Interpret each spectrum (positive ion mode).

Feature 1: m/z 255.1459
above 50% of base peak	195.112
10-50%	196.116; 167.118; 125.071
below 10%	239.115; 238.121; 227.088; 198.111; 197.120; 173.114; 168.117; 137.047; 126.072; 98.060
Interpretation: The ion is C11H19N4O3+. RT = 0.5 min.
Ranked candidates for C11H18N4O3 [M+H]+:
- NC(O)=NCCCC1NC(=O)C2CCCN2C1=O (in silico): 12%
- something else: 88%
Fragment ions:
- 98.060 C5H8NO+ loss of C6H11N3O2
- 125.071 C6H9N2O+ loss of C5H10N2O2
- 167.118 C9H15N2O+ loss of C2H4N2O2
- 195.112 C10H15N2O2+ loss of CH4N2O

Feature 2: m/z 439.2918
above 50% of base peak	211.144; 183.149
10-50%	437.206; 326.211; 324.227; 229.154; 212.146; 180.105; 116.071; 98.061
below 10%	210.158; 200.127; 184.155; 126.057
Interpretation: C22H39N4O5+; most likely C22H38N4O5 as [M+H]+. No structure assigned. Likely class: Polypeptides. RT = 3.6 min.
Ranked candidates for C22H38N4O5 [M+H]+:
- CCC(C)C(N)C(=O)N1CCCC1C(=O)NC(CC(C)C)C(=O)N1CCCC1C(=O)O (in silico): 7%
- CC(C)CC(N)C(=O)N1CCCC1C(=O)NC(CC(C)C)C(=O)N1CCCC1C(=O)O (in silico): 6%
- CCC(C)C(NC(=O)C1CCCN1C(=O)C(N)CC(C)C)C(=O)N1CCCC1C(=O)O (in silico): 4%
- something else: 83%
Fragment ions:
- 98.061 C5H8NO+
- 116.071 C5H10NO2+
- 183.149 C10H19N2O+
- 211.144 C11H19N2O2+
- 324.227 C17H30N3O3+ loss of C5H9NO2
- 326.211 C21H28NO2+ loss of CH11N3O3

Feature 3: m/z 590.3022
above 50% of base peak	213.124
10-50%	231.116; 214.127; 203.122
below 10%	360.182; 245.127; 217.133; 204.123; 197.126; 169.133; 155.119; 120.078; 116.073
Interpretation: The ion is C29H44N5O6S+. RT = 3.8 min.
Fragment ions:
- 213.124 C10H17N2O3+

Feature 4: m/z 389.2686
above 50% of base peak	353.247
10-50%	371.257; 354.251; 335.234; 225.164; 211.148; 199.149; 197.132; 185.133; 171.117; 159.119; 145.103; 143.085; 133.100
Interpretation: The ion is C24H37O4+. RT = 4.3 min.
Fragment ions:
- 133.100 C10H13+
- 143.085 C11H11+
- 171.117 C13H15+
- 185.133 C14H17+
- 197.132 C15H17+ loss of C9H20O4
- 199.149 C15H19+ loss of C9H18O4
- 211.148 C16H19+ loss of C8H18O4
- 225.164 C17H21+ loss of C7H16O4
- 353.247 C24H33O2+ loss of 2 H2O
- 371.257 C24H35O3+ loss of H2O

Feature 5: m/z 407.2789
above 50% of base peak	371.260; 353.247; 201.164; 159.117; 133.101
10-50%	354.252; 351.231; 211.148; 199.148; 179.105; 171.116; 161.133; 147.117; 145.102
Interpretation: C24H39O5+; most likely C24H38O5 as [M+H]+. No structure assigned. Likely class: Steroids and steroid derivatives. RT = 4.3 min.
Fragment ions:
- 133.101 C10H13+
- 145.102 C11H13+
- 147.117 C11H15+
- 159.117 C12H15+
- 161.133 C12H17+
- 171.116 C13H15+
- 199.148 C15H19+
- 201.164 C15H21+
- 211.148 C16H19+ loss of C8H20O5
- 353.247 C24H33O2+ loss of 3 H2O
- 371.260 C24H35O3+ loss of 2 H2O

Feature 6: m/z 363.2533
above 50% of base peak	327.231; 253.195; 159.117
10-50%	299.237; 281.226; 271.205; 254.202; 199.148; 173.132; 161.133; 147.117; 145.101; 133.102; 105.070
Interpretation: C22H35O4+; most likely C22H34O4 as [M+H]+. No structure assigned. RT = 4.4 min.
Ranked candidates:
- Dinorhyocholic acid, CC(C(=O)O)C1CCC2C3C(O)C(O)C4CC(O)CCC4(C)C3CCC12C as [M+H-H2O]+: 12%
- CC1C(=O)OC2CC3C4CCC5CC(O)C(O)CC5(C)C4CCC3(C)C21 as [M+H]+: 9%
- CC(C(=O)O)C1CCC2C3CCC4CC(O)CCC4(C)C3C(=O)CC12C as [M+H]+: 8%
- Dinoravicholic acid, CC(C(=O)O)C1C(O)CC2C3C(O)CC4CC(O)CCC4(C)C3CCC21C as [M+H-H2O]+: 7%
- something else: 64%
Fragment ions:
- 105.070 C8H9+
- 133.102 C10H13+
- 145.101 C11H13+
- 147.117 C11H15+
- 159.117 C12H15+
- 161.133 C12H17+
- 173.132 C13H17+ loss of C9H18O4
- 199.148 C15H19+ loss of C7H16O4
- 253.195 C19H25+ loss of C3H10O4
- 271.205 C19H27O+ loss of C3H8O3
- 281.226 C21H29+ loss of CH6O4
- 299.237 C21H31O+ loss of CH2O2 + H2O
- 327.231 C22H31O2+ loss of 2 H2O

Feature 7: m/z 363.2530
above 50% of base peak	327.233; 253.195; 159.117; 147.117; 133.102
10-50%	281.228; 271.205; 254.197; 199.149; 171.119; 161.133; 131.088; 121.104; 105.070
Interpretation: C22H35O4+; most likely C22H34O4 as [M+H]+. No structure assigned. RT = 4.5 min.
Ranked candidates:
- Dinorhyocholic acid, CC(C(=O)O)C1CCC2C3C(O)C(O)C4CC(O)CCC4(C)C3CCC12C as [M+H-H2O]+: 12%
- CC1C(=O)OC2CC3C4CCC5CC(O)C(O)CC5(C)C4CCC3(C)C21 as [M+H]+: 9%
- CC(C(=O)O)C1CCC2C3CCC4CC(O)CCC4(C)C3C(=O)CC12C as [M+H]+: 8%
- Dinoravicholic acid, CC(C(=O)O)C1C(O)CC2C3C(O)CC4CC(O)CCC4(C)C3CCC21C as [M+H-H2O]+: 7%
- something else: 64%
Fragment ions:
- 105.070 C8H9+
- 133.102 C10H13+
- 147.117 C11H15+
- 159.117 C12H15+
- 161.133 C12H17+
- 199.149 C15H19+ loss of C7H16O4
- 253.195 C19H25+ loss of C3H10O4
- 271.205 C19H27O+ loss of C3H8O3
- 281.228 C21H29+ loss of CH6O4
- 327.233 C22H31O2+ loss of 2 H2O

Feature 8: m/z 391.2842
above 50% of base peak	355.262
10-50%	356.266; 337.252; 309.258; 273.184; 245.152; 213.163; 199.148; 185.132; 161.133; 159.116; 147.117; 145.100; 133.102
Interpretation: Neutral formula C24H40O5 ([M+H-H2O]+); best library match cholic acid, SMILES CC(CCC(=O)O)C1CCC2C3C(O)CC4CC(O)CCC4(C)C3CC(O)C12C. Ambiguous: 6a,12a-Dihydroxylithocholic acid (CC(CCC(=O)O)C1CCC2C3CC(O)C4CC(O)CCC4(C)C3CC(O)C12C) fits too. RT = 4.7 min.
Fragment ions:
- 133.102 C10H13+
- 145.100 C11H13+
- 147.117 C11H15+
- 159.116 C12H15+
- 161.133 C12H17+
- 185.132 C14H17+
- 199.148 C15H19+ loss of C9H20O4
- 213.163 C16H21+ loss of C8H18O4
- 273.184 C18H25O2+ loss of C6H14O2
- 309.258 C23H33+ loss of CH6O4
- 337.252 C24H33O+ loss of 3 H2O

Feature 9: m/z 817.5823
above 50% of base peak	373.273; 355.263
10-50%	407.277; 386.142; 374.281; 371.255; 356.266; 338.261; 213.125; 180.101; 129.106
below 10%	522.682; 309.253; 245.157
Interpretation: The ion is C48H81O10+. RT = 4.7 min.
Fragment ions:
- 338.261 C24H34O+•
- 355.263 C24H35O2+
- 373.273 C24H37O3+
- 374.281 C24H38O3+•

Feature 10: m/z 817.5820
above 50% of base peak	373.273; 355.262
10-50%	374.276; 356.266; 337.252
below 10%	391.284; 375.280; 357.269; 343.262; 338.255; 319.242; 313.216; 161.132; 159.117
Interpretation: The ion is C48H81O10+. RT = 4.8 min.
Ranked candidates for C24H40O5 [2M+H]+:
- cholic acid, CC(CCC(=O)O)C1CCC2C3C(O)CC4CC(O)CCC4(C)C3CC(O)C12C: 30%
- something else: 70%
Fragment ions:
- 159.117 C12H15+
- 337.252 C24H33O+
- 355.262 C24H35O2+
- 373.273 C24H37O3+

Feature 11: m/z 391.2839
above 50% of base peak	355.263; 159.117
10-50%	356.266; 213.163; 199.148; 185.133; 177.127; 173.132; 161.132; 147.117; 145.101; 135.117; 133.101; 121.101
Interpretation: The ion is C24H39O4+. RT = 4.8 min.
Fragment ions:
- 121.101 C9H13+
- 133.101 C10H13+
- 135.117 C10H15+
- 145.101 C11H13+
- 147.117 C11H15+
- 159.117 C12H15+
- 161.132 C12H17+
- 173.132 C13H17+
- 177.127 C12H17O+
- 185.133 C14H17+
- 199.148 C15H19+ loss of C9H20O4
- 213.163 C16H21+ loss of C8H18O4
- 355.263 C24H35O2+ loss of 2 H2O

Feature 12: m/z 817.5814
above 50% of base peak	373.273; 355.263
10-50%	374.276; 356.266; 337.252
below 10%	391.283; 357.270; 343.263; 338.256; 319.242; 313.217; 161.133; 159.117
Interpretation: The ion is C48H81O10+. RT = 4.8 min.
Ranked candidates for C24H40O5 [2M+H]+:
- cholic acid, CC(CCC(=O)O)C1CCC2C3C(O)CC4CC(O)CCC4(C)C3CC(O)C12C: 30%
- something else: 70%
Fragment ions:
- 159.117 C12H15+
- 337.252 C24H33O+
- 355.263 C24H35O2+
- 373.273 C24H37O3+

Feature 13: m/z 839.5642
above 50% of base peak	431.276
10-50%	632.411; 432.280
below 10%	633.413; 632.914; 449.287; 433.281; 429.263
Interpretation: The ion is C48H80NaO10+. Likely class: Steroids and steroid derivatives. RT = 4.9 min.
Fragment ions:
- 431.276 C24H40NaO5+
- 449.287 C24H42NaO6+

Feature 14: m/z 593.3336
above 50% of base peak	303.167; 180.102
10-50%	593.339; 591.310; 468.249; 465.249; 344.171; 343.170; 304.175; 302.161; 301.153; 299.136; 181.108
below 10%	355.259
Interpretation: C33H45N4O6+; most likely C33H44N4O6 as [M+H]+. No structure assigned. RT = 5.0 min.
Ranked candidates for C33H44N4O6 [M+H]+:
- Urobilinogen, CCC1=C(C)C(Cc2[nH]c(Cc3[nH]c(CC4NC(=O)C(C)=C4CC)c(C)c3CCC(=O)O)c(CCC(=O)O)c2C)NC1=O: 47%
- CCC1=C(C)C(Cc2[nH]c(Cc3[nH]c(CC4NC(=O)C(CC)=C4C)c(C)c3CCC(=O)O)c(CCC(=O)O)c2C)NC1=O: 14%
- something else: 39%
Fragment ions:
- 180.102 C10H14NO2+
- 301.153 C14H23NO6+•
- 302.161 C14H24NO6+
- 303.167 C12H23N4O5+
- 304.175 C14H26NO6+
- 343.170 C24H23O2+
- 355.259 C19H35N2O4+
- 465.249 C26H33N4O4+ loss of C7H12O2
- 468.249 C26H34N3O5+ loss of C7H11NO
- 593.339 precursor

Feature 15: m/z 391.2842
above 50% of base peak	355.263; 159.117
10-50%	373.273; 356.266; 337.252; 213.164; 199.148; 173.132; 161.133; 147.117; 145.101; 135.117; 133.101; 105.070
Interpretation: The ion is C24H39O4+. RT = 5.0 min.
Fragment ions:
- 105.070 C8H9+
- 133.101 C10H13+
- 135.117 C10H15+
- 145.101 C11H13+
- 147.117 C11H15+
- 159.117 C12H15+
- 161.133 C12H17+
- 173.132 C13H17+
- 199.148 C15H19+ loss of C9H20O4
- 213.164 C16H21+ loss of C8H18O4
- 337.252 C24H33O+ loss of 3 H2O
- 355.263 C24H35O2+ loss of 2 H2O
- 373.273 C24H37O3+ loss of H2O

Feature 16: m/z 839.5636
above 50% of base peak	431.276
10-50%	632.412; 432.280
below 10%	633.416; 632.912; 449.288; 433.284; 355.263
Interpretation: The ion is C48H80NaO10+. RT = 5.0 min.
Fragment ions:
- 431.276 C24H40NaO5+
- 449.288 C24H42NaO6+

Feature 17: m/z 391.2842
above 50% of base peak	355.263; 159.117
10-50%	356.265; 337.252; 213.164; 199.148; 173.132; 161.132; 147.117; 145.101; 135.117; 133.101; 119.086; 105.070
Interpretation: The ion is C24H39O4+. RT = 5.0 min.
Fragment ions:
- 105.070 C8H9+
- 119.086 C9H11+
- 133.101 C10H13+
- 135.117 C10H15+
- 145.101 C11H13+
- 147.117 C11H15+
- 159.117 C12H15+
- 161.132 C12H17+
- 173.132 C13H17+
- 199.148 C15H19+ loss of C9H20O4
- 213.164 C16H21+ loss of C8H18O4
- 337.252 C24H33O+ loss of 3 H2O
- 355.263 C24H35O2+ loss of 2 H2O

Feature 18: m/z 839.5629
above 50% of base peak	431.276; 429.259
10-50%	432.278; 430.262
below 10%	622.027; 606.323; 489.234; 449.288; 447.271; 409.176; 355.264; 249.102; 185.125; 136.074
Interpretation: The ion is C48H80NaO10+. RT = 5.1 min.
Fragment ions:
- 429.259 C33H33+
- 431.276 C24H40NaO5+
- 447.271 C24H40NaO6+

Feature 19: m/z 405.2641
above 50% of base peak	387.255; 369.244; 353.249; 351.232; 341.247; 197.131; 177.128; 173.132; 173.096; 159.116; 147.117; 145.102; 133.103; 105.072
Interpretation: The ion is C24H37O5+. Likely class: Steroids and steroid derivatives. RT = 5.1 min.
Fragment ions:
- 145.102 C11H13+
- 147.117 C11H15+
- 159.116 C12H15+
- 173.096 C12H13O+
- 173.132 C13H17+
- 177.128 C12H17O+
- 341.247 C23H33O2+ loss of CH2O2 + H2O
- 351.232 C24H31O2+ loss of 3 H2O
- 369.244 C24H33O3+ loss of 2 H2O

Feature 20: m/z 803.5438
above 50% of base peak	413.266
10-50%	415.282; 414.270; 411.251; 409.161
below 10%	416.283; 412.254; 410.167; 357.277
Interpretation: The ion is C48H76NaO8+. RT = 5.5 min.
Fragment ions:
- 409.161 C22H26NaO6+
- 411.251 C24H36NaO4+
- 413.266 C24H38NaO4+
- 415.282 C24H40NaO4+

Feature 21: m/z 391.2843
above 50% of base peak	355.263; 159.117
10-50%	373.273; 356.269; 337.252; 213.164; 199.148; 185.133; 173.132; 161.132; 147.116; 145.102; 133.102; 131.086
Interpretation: C24H39O4+; most likely C24H38O4 as [M+H]+. No structure assigned. Likely class: Steroids and steroid derivatives. RT = 5.5 min.
Ranked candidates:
- CC(CCC(=O)O)C1CCC2C3CC(=O)C4CC(O)CCC4(C)C3CCC12C as [M+H]+: 16%
- 3beta,7beta-Dihydroxychol-5-en-24-oic Acid, CC(CCC(=O)O)C1CCC2C3C(O)C=C4CC(O)CCC4(C)C3CCC12C as [M+H]+: 6%
- Muricholic acid, CC(CCC(=O)O)C1CCC2C3C(O)C(O)C4CC(O)CCC4(C)C3CCC12C as [M+H-H2O]+: 4%
- 12alpha-hydroxy-3-oxo-5beta-cholan-24-oate, CC(CCC(=O)O)C1CCC2C3CCC4CC(=O)CCC4(C)C3CC(O)C12C as [M+H]+: 4%
- something else: 70%
Fragment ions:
- 131.086 C10H11+
- 133.102 C10H13+
- 145.102 C11H13+
- 147.116 C11H15+
- 159.117 C12H15+
- 161.132 C12H17+
- 173.132 C13H17+
- 185.133 C14H17+
- 199.148 C15H19+ loss of C9H20O4
- 213.164 C16H21+ loss of C8H18O4
- 337.252 C24H33O+ loss of 3 H2O
- 355.263 C24H35O2+ loss of 2 H2O
- 373.273 C24H37O3+ loss of H2O

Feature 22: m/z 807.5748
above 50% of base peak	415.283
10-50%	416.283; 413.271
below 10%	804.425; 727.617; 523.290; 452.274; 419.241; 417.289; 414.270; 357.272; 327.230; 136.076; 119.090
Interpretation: The ion is C48H80NaO8+. RT = 5.6 min.
Fragment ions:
- 415.283 C24H40NaO4+

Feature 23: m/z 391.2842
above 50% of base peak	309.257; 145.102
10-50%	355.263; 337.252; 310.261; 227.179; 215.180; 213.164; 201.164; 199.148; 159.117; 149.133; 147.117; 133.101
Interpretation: 12-Ketolithocholic acid, C24H38O4, [M+H]+, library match (level 2). SMILES CC(CCC(=O)O)C1CCC2C3CCC4CC(O)CCC4(C)C3CC(=O)C12C Isomers are not excluded. RT = 5.7 min.
Fragment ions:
- 133.101 C10H13+
- 145.102 C11H13+
- 147.117 C11H15+
- 149.133 C11H17+
- 159.117 C12H15+
- 199.148 C15H19+ loss of C9H20O4
- 201.164 C15H21+ loss of C9H18O4
- 213.164 C16H21+ loss of C8H18O4
- 215.180 C16H23+ loss of C8H16O4
- 227.179 C17H23+ loss of C7H16O4
- 309.257 C23H33+ loss of CH6O4
- 337.252 C24H33O+ loss of 3 H2O
- 355.263 C24H35O2+ loss of 2 H2O

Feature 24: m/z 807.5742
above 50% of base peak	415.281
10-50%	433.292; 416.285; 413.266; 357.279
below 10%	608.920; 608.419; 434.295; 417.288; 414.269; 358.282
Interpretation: The ion is C48H80NaO8+. RT = 6.0 min.
Fragment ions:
- 357.279 C24H37O2+
- 413.266 C24H38NaO4+
- 415.281 C24H40NaO4+
- 433.292 C24H42NaO5+

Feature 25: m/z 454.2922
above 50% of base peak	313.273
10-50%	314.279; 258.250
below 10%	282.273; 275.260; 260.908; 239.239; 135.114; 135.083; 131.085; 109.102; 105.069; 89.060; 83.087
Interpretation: Lipid: LPE 16:0 (C21H44NO7P, [M+H]+). Branching and the place of the chain on the backbone are not determined. RT = 6.3 min.
Fragment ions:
- 89.060 C4H9O2+
- 105.069 C8H9+
- 109.102 C8H13+
- 131.085 C10H11+
- 313.273 C19H37O3+ loss of C2H8NO4P

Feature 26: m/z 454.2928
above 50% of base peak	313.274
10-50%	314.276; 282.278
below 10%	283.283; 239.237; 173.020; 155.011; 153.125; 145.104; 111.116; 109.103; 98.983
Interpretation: Lipid: LPE 16:0 (C21H44NO7P, [M+H]+). The spectrum gives chain length, not branching or attachment site. RT = 6.5 min.
Fragment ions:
- 155.011 C3H8O5P+
- 173.020 C3H10O6P+
- 239.237 C16H31O+
- 282.278 C18H36NO+ loss of C3H9O6P
- 313.274 C19H37O3+ loss of C2H8NO4P

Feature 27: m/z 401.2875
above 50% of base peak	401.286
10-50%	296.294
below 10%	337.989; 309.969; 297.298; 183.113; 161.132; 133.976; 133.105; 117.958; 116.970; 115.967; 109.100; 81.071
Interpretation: Unknown. RT = 6.5 min

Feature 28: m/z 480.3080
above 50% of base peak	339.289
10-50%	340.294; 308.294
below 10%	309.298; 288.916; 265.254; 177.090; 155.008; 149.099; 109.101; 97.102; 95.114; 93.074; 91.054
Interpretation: Fragments are those of a lysophosphatidylethanolamine. Mass fits LPE 18:1, C23H46NO7P, as [M+H]+. Double-bond position and branching are not determined. RT = 6.6 min.
Fragment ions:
- 97.102 C7H13+
- 109.101 C8H13+
- 308.294 C20H38NO+ loss of C3H9O6P
- 339.289 C21H39O3+ loss of C2H8NO4P

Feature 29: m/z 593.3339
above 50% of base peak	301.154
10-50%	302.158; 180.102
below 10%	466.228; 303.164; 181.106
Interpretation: The ion is C33H45N4O6+. RT = 6.6 min.
Fragment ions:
- 180.102 C10H14NO2+
- 301.154 C17H21N2O3+

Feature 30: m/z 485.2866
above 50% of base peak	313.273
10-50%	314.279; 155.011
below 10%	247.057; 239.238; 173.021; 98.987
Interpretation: [M+H]+ of LPG 16:0, C22H45O9P; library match, given at the level the spectrum supports. RT = 6.7 min.
Fragment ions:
- 155.011 C3H8O5P+
- 173.021 C3H10O6P+
- 239.238 C16H31O+
- 313.273 C19H37O3+ loss of C3H9O6P

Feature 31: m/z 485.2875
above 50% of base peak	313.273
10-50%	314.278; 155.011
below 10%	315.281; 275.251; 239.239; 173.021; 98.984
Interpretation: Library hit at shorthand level: LPG 16:0 | C22H45O9P | [M+H]+. The spectrum gives chain length, not branching or attachment site. RT = 6.7 min.
Fragment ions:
- 155.011 C3H8O5P+
- 173.021 C3H10O6P+
- 313.273 C19H37O3+ loss of C3H9O6P

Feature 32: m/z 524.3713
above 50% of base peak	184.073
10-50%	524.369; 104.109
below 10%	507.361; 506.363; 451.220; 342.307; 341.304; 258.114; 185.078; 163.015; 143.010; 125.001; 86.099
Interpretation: lysophosphatidylcholine; LPC 18:0; C26H54NO7P; [M+H]+. The spectrum gives chain length, not branching or attachment site. RT = 7.2 min.
Fragment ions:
- 125.001 C2H6O4P+
- 184.073 C5H15NO4P+
- 341.304 C21H41O3+ loss of C5H14NO4P
- 524.369 precursor

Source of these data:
Source: Mus musculus
MS platform: impact
Study design: Mouse caecum tissue extracts were profiled by untargeted LC-MS/MS to study metabolites linked to intestinal FXR agonism and colon cancer. Runs include healthy caecum samples, colorectal cancer samples, solvent blanks, wash runs and standard mixes.
Sample metadata: extract: methanol-water (1:1); material: caecum tissue; method: C18 RP-UHPLC, Bruker Maxis Impact, positive ESI; health: healthy
Dataset: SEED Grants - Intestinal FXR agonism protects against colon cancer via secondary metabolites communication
